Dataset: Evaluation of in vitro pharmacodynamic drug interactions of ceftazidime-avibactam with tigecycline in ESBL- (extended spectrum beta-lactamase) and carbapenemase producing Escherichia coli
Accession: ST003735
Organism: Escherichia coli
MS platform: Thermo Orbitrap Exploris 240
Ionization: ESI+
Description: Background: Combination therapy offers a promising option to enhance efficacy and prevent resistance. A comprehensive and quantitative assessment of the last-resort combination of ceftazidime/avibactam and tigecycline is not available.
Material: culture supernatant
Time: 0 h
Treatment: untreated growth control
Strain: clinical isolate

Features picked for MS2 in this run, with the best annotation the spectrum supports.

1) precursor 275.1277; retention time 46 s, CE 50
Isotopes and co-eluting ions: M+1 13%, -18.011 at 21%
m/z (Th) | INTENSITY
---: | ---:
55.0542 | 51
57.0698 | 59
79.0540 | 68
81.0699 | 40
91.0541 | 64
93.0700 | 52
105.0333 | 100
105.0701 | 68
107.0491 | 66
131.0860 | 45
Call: Level 4: C16H19O4+.
Peaks: 55.0542: C4H7+ | 57.0698: C4H9+ | 79.0540: C6H7+ | 81.0699: C6H9+ | 91.0541: C7H7+ | 93.0700: C7H9+ | 105.0333: C7H5O+ | 105.0701: C8H9+ | 107.0491: C7H7O+ | 131.0860: C10H11+

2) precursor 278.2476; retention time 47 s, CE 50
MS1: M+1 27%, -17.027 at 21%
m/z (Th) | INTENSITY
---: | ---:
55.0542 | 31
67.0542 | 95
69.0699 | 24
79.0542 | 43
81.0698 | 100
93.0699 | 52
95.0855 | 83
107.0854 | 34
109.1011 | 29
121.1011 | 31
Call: Ion formula C18H32NO+; adduct and structure open. Confidence 0.98.
Peaks: 55.0542: C4H7+ | 67.0542: C5H7+ | 69.0699: C5H9+ | 79.0542: C6H7+ | 81.0698: C6H9+ | 93.0699: C7H9+ | 95.0855: C7H11+ | 107.0854: C8H11+ | 109.1011: C8H13+ | 121.1011: C9H13+

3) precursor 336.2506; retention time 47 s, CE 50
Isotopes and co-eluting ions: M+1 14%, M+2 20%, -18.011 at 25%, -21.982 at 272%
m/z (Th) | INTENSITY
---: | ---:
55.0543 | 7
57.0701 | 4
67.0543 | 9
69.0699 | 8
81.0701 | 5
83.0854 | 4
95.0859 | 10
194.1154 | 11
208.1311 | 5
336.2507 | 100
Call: Ion formula C18H35NNaO3+; adduct and structure open. This ion alone may not settle the call. Confidence 0.95.
Peaks: 55.0543: C4H7+ | 57.0701: C4H9+ | 67.0543: C5H7+ | 69.0699: C5H9+ | 81.0701: C6H9+ | 83.0854: C6H11+ | 95.0859: C7H11+ | 194.1154: C9H17NNaO2+ | 208.1311: C10H19NNaO2+ | 336.2507: C18H35NNaO3+ precursor

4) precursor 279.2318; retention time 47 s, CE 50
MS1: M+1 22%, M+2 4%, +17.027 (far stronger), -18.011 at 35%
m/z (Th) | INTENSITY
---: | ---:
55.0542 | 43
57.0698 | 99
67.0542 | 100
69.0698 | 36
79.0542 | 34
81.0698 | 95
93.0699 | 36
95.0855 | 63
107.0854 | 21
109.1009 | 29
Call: The ion is best explained as C18H31O2+.
Peaks: 55.0542: C4H7+ | 57.0698: C4H9+ | 67.0542: C5H7+ | 69.0698: C5H9+ | 79.0542: C6H7+ | 81.0698: C6H9+ | 93.0699: C7H9+ | 95.0855: C7H11+ | 107.0854: C8H11+ | 109.1009: C8H13+

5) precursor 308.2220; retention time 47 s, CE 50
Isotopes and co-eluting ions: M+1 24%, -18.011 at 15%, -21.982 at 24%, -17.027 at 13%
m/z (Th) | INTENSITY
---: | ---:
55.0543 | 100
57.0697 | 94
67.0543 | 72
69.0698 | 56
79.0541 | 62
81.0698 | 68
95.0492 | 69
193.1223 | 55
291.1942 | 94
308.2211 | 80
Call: Ion formula C18H30NO3+; adduct and structure open. Confidence 0.98.
Peaks: 55.0543: C4H7+ | 57.0697: C4H9+ | 67.0543: C5H7+ | 69.0698: C5H9+ | 79.0541: C6H7+ | 81.0698: C6H9+ | 95.0492: C6H7O+ | 193.1223: C12H17O2+ | 308.2211: C18H30NO3+ precursor

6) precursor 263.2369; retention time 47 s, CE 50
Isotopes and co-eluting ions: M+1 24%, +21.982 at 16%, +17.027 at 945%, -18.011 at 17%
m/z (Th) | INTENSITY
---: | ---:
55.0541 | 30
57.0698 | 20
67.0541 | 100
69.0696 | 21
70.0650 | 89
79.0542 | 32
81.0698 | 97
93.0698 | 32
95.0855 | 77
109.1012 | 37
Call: Precursor ion composition C18H31O+; no structure assigned.
Peaks: 55.0541: C4H7+ | 57.0698: C4H9+ | 67.0541: C5H7+ | 69.0696: C5H9+ | 79.0542: C6H7+ | 81.0698: C6H9+ | 93.0698: C7H9+ | 95.0855: C7H11+ | 109.1012: C8H13+

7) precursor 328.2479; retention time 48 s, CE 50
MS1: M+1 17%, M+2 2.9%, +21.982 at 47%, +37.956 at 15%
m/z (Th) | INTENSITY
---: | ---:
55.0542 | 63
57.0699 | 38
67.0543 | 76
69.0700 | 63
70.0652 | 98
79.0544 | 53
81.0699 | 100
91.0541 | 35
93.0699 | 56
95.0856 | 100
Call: Ion formula C18H34NO4+; adduct and structure open. Confidence 1.00.
Peaks: 55.0542: C4H7+ | 57.0699: C4H9+ | 67.0543: C5H7+ | 69.0700: C5H9+ | 70.0652: C4H8N+ | 79.0544: C6H7+ | 81.0699: C6H9+ | 91.0541: C7H7+ | 93.0699: C7H9+ | 95.0856: C7H11+
Ranked candidates for C18H33NO4 [M+H]+: 10-nitrooleic acid, CCCCCCCCC(=CCCCCCCCC(=O)O)[N+](=O)[O-] 0.28 | 9-nitrooctadecenoic acid, CCCCCCCCC=C(CCCCCCCC(=O)O)[N+](=O)[O-] 0.07 | not listed 0.65

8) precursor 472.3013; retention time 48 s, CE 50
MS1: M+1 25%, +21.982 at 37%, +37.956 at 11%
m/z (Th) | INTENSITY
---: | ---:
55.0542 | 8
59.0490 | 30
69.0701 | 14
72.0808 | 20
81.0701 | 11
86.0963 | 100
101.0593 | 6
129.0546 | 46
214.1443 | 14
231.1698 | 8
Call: Ion formula C23H42N3O7+; adduct and structure open. This ion alone may not settle the call. Confidence 0.96.
Peaks: 55.0542: C4H7+ | 59.0490: C3H7O+ | 69.0701: C5H9+ | 72.0808: C4H10N+ | 81.0701: C6H9+ | 86.0963: C5H12N+ | 101.0593: C5H9O2+ | 129.0546: C6H9O3+ | 214.1443: C11H20NO3+ | 231.1698: C11H23N2O3+

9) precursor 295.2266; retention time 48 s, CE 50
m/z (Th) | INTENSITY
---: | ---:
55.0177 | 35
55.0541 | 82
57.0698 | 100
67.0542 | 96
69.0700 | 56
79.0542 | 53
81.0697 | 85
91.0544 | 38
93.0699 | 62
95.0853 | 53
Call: Ion formula C18H31O3+; adduct and structure open. Confidence 1.00.
Peaks: 55.0177: C3H3O+ | 55.0541: C4H7+ | 57.0698: C4H9+ | 67.0542: C5H7+ | 69.0700: C5H9+ | 79.0542: C6H7+ | 81.0697: C6H9+ | 91.0544: C7H7+ | 93.0699: C7H9+ | 95.0853: C7H11+

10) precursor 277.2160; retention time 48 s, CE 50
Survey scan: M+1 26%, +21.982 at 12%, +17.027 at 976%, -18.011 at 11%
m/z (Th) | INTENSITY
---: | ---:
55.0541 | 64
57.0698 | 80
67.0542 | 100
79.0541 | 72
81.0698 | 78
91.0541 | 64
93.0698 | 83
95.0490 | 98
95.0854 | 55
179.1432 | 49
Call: Level 4: C18H29O2+.
Peaks: 55.0541: C4H7+ | 57.0698: C4H9+ | 67.0542: C5H7+ | 79.0541: C6H7+ | 81.0698: C6H9+ | 91.0541: C7H7+ | 93.0698: C7H9+ | 95.0490: C6H7O+ | 95.0854: C7H11+ | 179.1432: C12H19O+

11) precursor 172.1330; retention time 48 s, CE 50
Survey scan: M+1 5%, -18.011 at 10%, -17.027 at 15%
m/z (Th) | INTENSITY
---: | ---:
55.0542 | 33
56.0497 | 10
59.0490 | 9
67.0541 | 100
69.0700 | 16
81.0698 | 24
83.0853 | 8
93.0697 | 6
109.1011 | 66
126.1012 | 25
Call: Ion formula C9H18NO2+; adduct and structure open. Confidence 0.99.
Peaks: 55.0542: C4H7+ | 56.0497: C3H6N+ | 59.0490: C3H7O+ | 67.0541: C5H7+ | 69.0700: C5H9+ | 81.0698: C6H9+ | 83.0853: C6H11+ | 93.0697: C7H9+ | 109.1011: C8H13+

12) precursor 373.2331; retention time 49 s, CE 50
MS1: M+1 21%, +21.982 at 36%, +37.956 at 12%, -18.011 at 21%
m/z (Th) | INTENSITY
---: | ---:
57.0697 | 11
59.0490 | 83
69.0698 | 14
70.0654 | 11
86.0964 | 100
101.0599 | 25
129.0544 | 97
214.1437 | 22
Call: Ion C18H33N2O6+, likely [M+H]+ of C18H32N2O6; structure open. Confidence 0.84.
Peaks: 57.0697: C4H9+ | 59.0490: C3H7O+ | 69.0698: C5H9+ | 70.0654: C4H8N+ | 86.0964: C5H12N+ | 101.0599: C5H9O2+ | 129.0544: C6H9O3+ | 214.1437: C11H20NO3+
